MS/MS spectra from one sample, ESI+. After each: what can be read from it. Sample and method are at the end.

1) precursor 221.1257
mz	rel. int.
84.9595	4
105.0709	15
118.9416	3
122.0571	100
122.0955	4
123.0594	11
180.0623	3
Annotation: Ion formula C10H18N2NaO2+; adduct and structure open. Confidence 0.98. Retention time: 81 s.
Peaks:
122.0571 = C5H9NNaO+ (loss of C5H9NO)

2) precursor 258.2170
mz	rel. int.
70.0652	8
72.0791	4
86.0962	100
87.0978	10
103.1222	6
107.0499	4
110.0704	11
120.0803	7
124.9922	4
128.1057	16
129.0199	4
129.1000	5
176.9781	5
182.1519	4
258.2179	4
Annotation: Likely formula C13H27N3O2 ([M+H]+, ion C13H28N3O2+). Class: Carboxylic acids and derivatives. Confidence 0.93. Retention time: 192 s.
Peaks:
258.2179 = C13H28N3O2+ (precursor)
128.1057 = C7H14NO+ (loss of C6H14N2O)
120.0803 = C8H10N+ (loss of C5H18N2O2)
110.0704 = C5H8N3+ (loss of C8H20O2)
103.1222 = C5H15N2+ (loss of C8H13NO2)
86.0962 = C5H12N+ (loss of C8H16N2O2)
70.0652 = C4H8N+ (loss of C9H20N2O2)
Possible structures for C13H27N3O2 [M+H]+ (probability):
CC(=O)NC(CC(C)C)C(=O)NCCCCCN (in silico) (10%)
CCC(C)C(NC(C)=O)C(=O)NCCCCCN (in silico) (8%)
other (82%)

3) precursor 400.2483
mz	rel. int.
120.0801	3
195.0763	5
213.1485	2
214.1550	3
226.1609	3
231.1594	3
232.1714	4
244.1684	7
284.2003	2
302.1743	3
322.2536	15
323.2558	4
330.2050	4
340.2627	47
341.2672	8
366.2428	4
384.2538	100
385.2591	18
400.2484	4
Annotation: Level 4: C24H33NO4 | [M+H]+. Retention time: 237 s.
Peaks:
400.2484 = C24H34NO4+ (precursor)
244.1684 = C16H22NO+ (loss of C8H12O3)

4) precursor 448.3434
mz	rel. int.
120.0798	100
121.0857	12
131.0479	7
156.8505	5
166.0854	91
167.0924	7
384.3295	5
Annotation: Ion formula C27H46NO4+; adduct and structure open. Class: Carboxylic acids and derivatives. Confidence 1.00. Retention time: 455 s.
Peaks:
166.0854 = C9H12NO2+
131.0479 = C9H7O+
120.0798 = C8H10N+

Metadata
Organism: Acinonyx jubatus
Acquired on: maXis
Study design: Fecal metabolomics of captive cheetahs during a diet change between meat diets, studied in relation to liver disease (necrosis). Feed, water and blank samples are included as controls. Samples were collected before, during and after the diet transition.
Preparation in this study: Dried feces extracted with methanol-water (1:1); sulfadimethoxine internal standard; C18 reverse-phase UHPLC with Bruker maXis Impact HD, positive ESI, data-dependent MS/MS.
Material: feces
Method: C18 positive ESI maXis
Treatment: diet change to new meat diet
Health: healthy
Time: DAY 5
Dataset: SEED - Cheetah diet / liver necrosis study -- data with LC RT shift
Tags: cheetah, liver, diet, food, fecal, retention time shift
